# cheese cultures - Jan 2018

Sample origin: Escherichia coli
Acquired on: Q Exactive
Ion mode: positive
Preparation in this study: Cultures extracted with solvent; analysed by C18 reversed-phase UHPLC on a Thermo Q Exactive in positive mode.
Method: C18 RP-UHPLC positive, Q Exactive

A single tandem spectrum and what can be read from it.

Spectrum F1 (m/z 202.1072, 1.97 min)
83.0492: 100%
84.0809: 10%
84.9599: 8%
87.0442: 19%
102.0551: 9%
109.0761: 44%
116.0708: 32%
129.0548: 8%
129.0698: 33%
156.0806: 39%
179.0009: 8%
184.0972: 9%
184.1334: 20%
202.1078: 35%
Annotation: Composition C9H16NO4+; not identified further.
Peak formulas, by exact mass: 83.0492: C5H7O+; 84.0809: C5H10N+; 87.0442: C4H7O2+; 102.0551: C4H8NO2+; 116.0708: C5H10NO2+; 129.0548: C6H9O3+; 184.0972: C9H14NO3+; 202.1078: precursor
